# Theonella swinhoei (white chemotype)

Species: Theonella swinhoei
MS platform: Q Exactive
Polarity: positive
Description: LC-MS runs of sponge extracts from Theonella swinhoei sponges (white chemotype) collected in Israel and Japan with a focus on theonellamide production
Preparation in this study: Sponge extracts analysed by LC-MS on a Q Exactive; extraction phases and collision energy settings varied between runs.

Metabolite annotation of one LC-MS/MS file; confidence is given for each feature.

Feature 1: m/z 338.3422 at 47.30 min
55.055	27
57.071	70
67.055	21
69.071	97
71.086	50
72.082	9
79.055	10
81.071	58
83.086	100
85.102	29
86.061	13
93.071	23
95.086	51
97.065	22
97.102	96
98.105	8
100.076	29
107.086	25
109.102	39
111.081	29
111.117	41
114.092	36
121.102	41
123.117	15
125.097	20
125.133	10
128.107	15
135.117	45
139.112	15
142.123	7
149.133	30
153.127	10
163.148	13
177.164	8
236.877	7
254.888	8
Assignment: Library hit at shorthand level: FA 22:1 amide | C22H43NO | [M+H]+. Double-bond position and branching are not determined. Compound class: fatty acid amide.
Fragment ions: 55.055 = C4H7+; 57.071 = C4H9+; 67.055 = C5H7+; 69.071 = C5H9+; 71.086 = C5H11+; 81.071 = C6H9+; 83.086 = C6H11+; 85.102 = C6H13+; 86.061 = C4H8NO+; 93.071 = C7H9+; 95.086 = C7H11+; 97.065 = C6H9O+; 97.102 = C7H13+; 100.076 = C5H10NO+; 107.086 = C8H11+; 109.102 = C8H13+; 111.081 = C7H11O+; 111.117 = C8H15+; 114.092 = C6H12NO+; 121.102 = C9H13+; 123.117 = C9H15+; 125.097 = C8H13O+; 125.133 = C9H17+; 128.107 = C7H14NO+; 135.117 = C10H15+; 139.112 = C9H15O+; 149.133 = C11H17+; 153.127 = C10H17O+; 163.148 = C12H19+

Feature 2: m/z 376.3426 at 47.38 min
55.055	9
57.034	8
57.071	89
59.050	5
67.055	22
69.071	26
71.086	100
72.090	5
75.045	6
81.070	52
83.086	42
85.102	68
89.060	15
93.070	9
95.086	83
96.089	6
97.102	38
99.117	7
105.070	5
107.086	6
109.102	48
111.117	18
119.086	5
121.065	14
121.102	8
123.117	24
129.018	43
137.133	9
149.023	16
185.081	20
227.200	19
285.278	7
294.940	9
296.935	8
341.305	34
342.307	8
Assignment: Level 3: C21H42O4 | [M+NH4]+ | MG 18:0 or isomer. (monoacylglycerol).
Fragment ions: 71.086 = C5H11+; 75.045 = C3H7O2+; 81.070 = C6H9+; 83.086 = C6H11+; 85.102 = C6H13+; 93.070 = C7H9+; 95.086 = C7H11+; 97.102 = C7H13+; 99.117 = C7H15+; 107.086 = C8H11+; 109.102 = C8H13+; 111.117 = C8H15+; 121.102 = C9H13+; 123.117 = C9H15+; 137.133 = C10H17+

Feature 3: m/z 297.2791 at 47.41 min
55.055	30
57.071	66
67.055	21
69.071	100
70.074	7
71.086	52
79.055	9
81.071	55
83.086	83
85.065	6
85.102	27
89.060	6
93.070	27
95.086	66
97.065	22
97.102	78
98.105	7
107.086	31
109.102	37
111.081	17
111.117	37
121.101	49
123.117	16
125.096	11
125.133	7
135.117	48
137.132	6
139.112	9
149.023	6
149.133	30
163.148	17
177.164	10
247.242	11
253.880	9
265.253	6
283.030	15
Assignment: Ion C19H37O2+; neutral C19H36O2, RDBE 2; structure open.
Fragment ions: 55.055 = C4H7+; 57.071 = C4H9+; 67.055 = C5H7+; 69.071 = C5H9+; 71.086 = C5H11+; 79.055 = C6H7+; 81.071 = C6H9+; 83.086 = C6H11+; 85.065 = C5H9O+; 85.102 = C6H13+; 93.070 = C7H9+; 95.086 = C7H11+; 97.065 = C6H9O+; 97.102 = C7H13+; 107.086 = C8H11+; 109.102 = C8H13+; 111.081 = C7H11O+; 111.117 = C8H15+; 121.101 = C9H13+; 123.117 = C9H15+; 125.096 = C8H13O+; 125.133 = C9H17+; 135.117 = C10H15+; 137.132 = C10H17+; 139.112 = C9H15O+; 149.133 = C11H17+; 163.148 = C12H19+; 265.253 = C18H33O+ (CH4O lost)

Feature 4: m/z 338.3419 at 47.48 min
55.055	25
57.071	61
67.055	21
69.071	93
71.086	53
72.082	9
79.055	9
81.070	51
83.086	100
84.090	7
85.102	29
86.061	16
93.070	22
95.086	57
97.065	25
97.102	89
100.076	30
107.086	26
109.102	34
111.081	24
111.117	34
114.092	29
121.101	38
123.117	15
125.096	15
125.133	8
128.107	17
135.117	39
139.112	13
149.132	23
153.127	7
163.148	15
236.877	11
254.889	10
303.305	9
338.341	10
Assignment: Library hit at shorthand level: FA 22:1 amide | C22H43NO | [M+H]+. The chain is known only by its carbons and double bonds.
Fragment ions: 55.055 = C4H7+; 57.071 = C4H9+; 67.055 = C5H7+; 69.071 = C5H9+; 71.086 = C5H11+; 81.070 = C6H9+; 83.086 = C6H11+; 85.102 = C6H13+; 86.061 = C4H8NO+; 93.070 = C7H9+; 95.086 = C7H11+; 97.065 = C6H9O+; 97.102 = C7H13+; 100.076 = C5H10NO+; 107.086 = C8H11+; 109.102 = C8H13+; 111.081 = C7H11O+; 111.117 = C8H15+; 114.092 = C6H12NO+; 121.101 = C9H13+; 123.117 = C9H15+; 125.096 = C8H13O+; 125.133 = C9H17+; 128.107 = C7H14NO+; 135.117 = C10H15+; 139.112 = C9H15O+; 149.132 = C11H17+; 153.127 = C10H17O+; 338.341 = C22H44NO+ precursor

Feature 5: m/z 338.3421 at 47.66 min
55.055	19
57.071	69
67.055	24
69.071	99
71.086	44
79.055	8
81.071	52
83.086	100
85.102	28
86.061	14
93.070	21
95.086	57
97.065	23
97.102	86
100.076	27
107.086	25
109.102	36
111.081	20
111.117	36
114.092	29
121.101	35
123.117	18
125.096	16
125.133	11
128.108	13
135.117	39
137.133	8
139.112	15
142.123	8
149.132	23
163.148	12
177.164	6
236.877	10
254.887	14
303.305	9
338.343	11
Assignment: C22H43NO, seen as [M+H]+: FA 22:1 amide. Double-bond position and branching are not determined. Class: fatty acid amide.
Fragment ions: 55.055 = C4H7+; 57.071 = C4H9+; 67.055 = C5H7+; 69.071 = C5H9+; 71.086 = C5H11+; 81.071 = C6H9+; 83.086 = C6H11+; 85.102 = C6H13+; 86.061 = C4H8NO+; 93.070 = C7H9+; 95.086 = C7H11+; 97.065 = C6H9O+; 97.102 = C7H13+; 100.076 = C5H10NO+; 107.086 = C8H11+; 109.102 = C8H13+; 111.081 = C7H11O+; 111.117 = C8H15+; 114.092 = C6H12NO+; 121.101 = C9H13+; 123.117 = C9H15+; 125.096 = C8H13O+; 125.133 = C9H17+; 128.108 = C7H14NO+; 135.117 = C10H15+; 137.133 = C10H17+; 139.112 = C9H15O+; 149.132 = C11H17+; 163.148 = C12H19+; 338.343 = C22H44NO+ precursor

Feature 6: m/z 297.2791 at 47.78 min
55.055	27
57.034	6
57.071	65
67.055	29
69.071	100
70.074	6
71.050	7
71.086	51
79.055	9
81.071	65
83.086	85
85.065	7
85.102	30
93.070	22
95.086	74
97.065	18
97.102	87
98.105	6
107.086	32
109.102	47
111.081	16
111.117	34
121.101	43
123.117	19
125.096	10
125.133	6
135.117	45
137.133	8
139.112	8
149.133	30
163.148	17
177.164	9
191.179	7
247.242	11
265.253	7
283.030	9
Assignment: C19H37O2+ fits the precursor and fragments; [M+H]+ of C19H36O2. Structure not assigned.
Fragment ions: 55.055 = C4H7+; 57.034 = C3H5O+; 57.071 = C4H9+; 67.055 = C5H7+; 69.071 = C5H9+; 71.050 = C4H7O+; 71.086 = C5H11+; 79.055 = C6H7+; 81.071 = C6H9+; 83.086 = C6H11+; 85.065 = C5H9O+; 85.102 = C6H13+; 93.070 = C7H9+; 95.086 = C7H11+; 97.065 = C6H9O+; 97.102 = C7H13+; 107.086 = C8H11+; 109.102 = C8H13+; 111.081 = C7H11O+; 111.117 = C8H15+; 121.101 = C9H13+; 123.117 = C9H15+; 125.096 = C8H13O+; 125.133 = C9H17+; 135.117 = C10H15+; 137.133 = C10H17+; 139.112 = C9H15O+; 149.133 = C11H17+; 163.148 = C12H19+

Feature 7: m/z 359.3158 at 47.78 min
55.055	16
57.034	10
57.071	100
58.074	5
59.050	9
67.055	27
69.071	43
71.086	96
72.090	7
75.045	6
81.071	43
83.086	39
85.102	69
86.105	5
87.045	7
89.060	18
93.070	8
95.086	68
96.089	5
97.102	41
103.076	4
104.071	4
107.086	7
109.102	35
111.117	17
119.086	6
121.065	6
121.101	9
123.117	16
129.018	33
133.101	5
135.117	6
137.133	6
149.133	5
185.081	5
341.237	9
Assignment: MG 18:0, C21H42O4, [M+H]+ (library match). Compound class: monoacylglycerol.
Fragment ions: 55.055 = C4H7+; 57.034 = C3H5O+; 57.071 = C4H9+; 67.055 = C5H7+; 69.071 = C5H9+; 71.086 = C5H11+; 75.045 = C3H7O2+; 81.071 = C6H9+; 83.086 = C6H11+; 85.102 = C6H13+; 93.070 = C7H9+; 95.086 = C7H11+; 97.102 = C7H13+; 107.086 = C8H11+; 109.102 = C8H13+; 111.117 = C8H15+; 119.086 = C9H11+; 121.101 = C9H13+; 123.117 = C9H15+; 135.117 = C10H15+; 137.133 = C10H17+

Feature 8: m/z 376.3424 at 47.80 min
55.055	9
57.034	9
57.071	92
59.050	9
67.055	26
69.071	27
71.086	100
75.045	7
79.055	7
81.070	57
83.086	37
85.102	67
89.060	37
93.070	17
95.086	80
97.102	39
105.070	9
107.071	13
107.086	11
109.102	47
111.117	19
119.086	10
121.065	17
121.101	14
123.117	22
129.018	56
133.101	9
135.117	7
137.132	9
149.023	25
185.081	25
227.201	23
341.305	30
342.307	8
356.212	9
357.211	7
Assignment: Level 3: C21H42O4 | [M+NH4]+ | MG 18:0 or isomer. (monoacylglycerol).
Fragment ions: 71.086 = C5H11+; 75.045 = C3H7O2+; 79.055 = C6H7+; 81.070 = C6H9+; 83.086 = C6H11+; 85.102 = C6H13+; 93.070 = C7H9+; 95.086 = C7H11+; 97.102 = C7H13+; 107.086 = C8H11+; 109.102 = C8H13+; 111.117 = C8H15+; 121.101 = C9H13+; 123.117 = C9H15+; 135.117 = C10H15+; 137.132 = C10H17+

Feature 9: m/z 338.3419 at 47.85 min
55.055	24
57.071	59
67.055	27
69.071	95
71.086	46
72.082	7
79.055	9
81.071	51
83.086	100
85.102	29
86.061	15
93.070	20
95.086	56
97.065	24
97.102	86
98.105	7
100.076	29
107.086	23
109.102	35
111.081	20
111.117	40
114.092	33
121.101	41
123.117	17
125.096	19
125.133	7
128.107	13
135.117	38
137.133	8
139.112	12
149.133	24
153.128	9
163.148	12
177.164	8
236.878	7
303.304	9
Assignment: FA 22:1 amide, C22H43NO, [M+H]+ (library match). Compound class: fatty acid amide.
Fragment ions: 55.055 = C4H7+; 57.071 = C4H9+; 67.055 = C5H7+; 69.071 = C5H9+; 71.086 = C5H11+; 81.071 = C6H9+; 83.086 = C6H11+; 85.102 = C6H13+; 86.061 = C4H8NO+; 93.070 = C7H9+; 95.086 = C7H11+; 97.065 = C6H9O+; 97.102 = C7H13+; 100.076 = C5H10NO+; 107.086 = C8H11+; 109.102 = C8H13+; 111.081 = C7H11O+; 111.117 = C8H15+; 114.092 = C6H12NO+; 121.101 = C9H13+; 123.117 = C9H15+; 125.096 = C8H13O+; 125.133 = C9H17+; 128.107 = C7H14NO+; 135.117 = C10H15+; 137.133 = C10H17+; 139.112 = C9H15O+; 149.133 = C11H17+; 153.128 = C10H17O+

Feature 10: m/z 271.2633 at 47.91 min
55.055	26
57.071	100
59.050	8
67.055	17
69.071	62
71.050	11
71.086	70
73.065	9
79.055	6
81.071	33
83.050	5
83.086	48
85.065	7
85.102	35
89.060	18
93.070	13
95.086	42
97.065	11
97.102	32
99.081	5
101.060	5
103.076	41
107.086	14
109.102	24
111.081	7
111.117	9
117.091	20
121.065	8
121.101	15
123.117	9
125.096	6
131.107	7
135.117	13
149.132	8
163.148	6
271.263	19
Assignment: Ion C17H35O2+; neutral C17H34O2, RDBE 1; structure open.
Fragment ions: 55.055 = C4H7+; 57.071 = C4H9+; 59.050 = C3H7O+; 67.055 = C5H7+; 69.071 = C5H9+; 71.050 = C4H7O+; 71.086 = C5H11+; 73.065 = C4H9O+; 79.055 = C6H7+; 81.071 = C6H9+; 83.050 = C5H7O+; 83.086 = C6H11+; 85.065 = C5H9O+; 85.102 = C6H13+; 93.070 = C7H9+; 95.086 = C7H11+; 97.065 = C6H9O+; 97.102 = C7H13+; 99.081 = C6H11O+; 101.060 = C5H9O2+; 103.076 = C5H11O2+; 107.086 = C8H11+; 109.102 = C8H13+; 111.081 = C7H11O+; 111.117 = C8H15+; 117.091 = C6H13O2+; 121.101 = C9H13+; 123.117 = C9H15+; 125.096 = C8H13O+; 131.107 = C7H15O2+; 135.117 = C10H15+; 149.132 = C11H17+; 271.263 = C17H35O2+ precursor

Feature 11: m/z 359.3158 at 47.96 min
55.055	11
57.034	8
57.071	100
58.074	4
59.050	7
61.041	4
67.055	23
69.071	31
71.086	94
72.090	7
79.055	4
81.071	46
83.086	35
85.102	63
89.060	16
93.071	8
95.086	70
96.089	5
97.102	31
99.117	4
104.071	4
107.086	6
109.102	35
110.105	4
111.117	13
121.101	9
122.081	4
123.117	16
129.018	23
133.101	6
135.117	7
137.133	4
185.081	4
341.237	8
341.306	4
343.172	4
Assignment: Lipid MG 18:0 (C21H42O4, [M+H]+), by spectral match. The spectrum gives chain length, not branching or attachment site. Class: monoacylglycerol.
Fragment ions: 55.055 = C4H7+; 57.034 = C3H5O+; 57.071 = C4H9+; 67.055 = C5H7+; 69.071 = C5H9+; 71.086 = C5H11+; 81.071 = C6H9+; 83.086 = C6H11+; 85.102 = C6H13+; 95.086 = C7H11+; 97.102 = C7H13+; 99.117 = C7H15+; 109.102 = C8H13+; 111.117 = C8H15+; 123.117 = C9H15+; 137.133 = C10H17+; 341.306 = C21H41O3+ (H2O lost)

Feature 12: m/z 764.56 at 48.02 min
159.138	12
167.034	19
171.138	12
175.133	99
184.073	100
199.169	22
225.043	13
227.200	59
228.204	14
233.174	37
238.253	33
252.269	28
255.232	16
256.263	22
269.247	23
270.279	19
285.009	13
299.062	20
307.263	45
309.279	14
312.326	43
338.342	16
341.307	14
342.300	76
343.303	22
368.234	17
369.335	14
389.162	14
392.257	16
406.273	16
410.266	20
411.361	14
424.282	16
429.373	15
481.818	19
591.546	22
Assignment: [M+H]+ of PC O-36:6, C44H78NO7P (rule-based lipid annotation).
Fragment ions: 159.138 = C9H19O2+; 167.034 = C8H7O4+; 184.073 = C5H15NO4P+; 225.043 = C13H7NO3+•; 341.307 = C21H41O3+; 392.257 = C19H39NO5P+; 406.273 = C20H41NO5P+; 429.373 = C29H49O2+
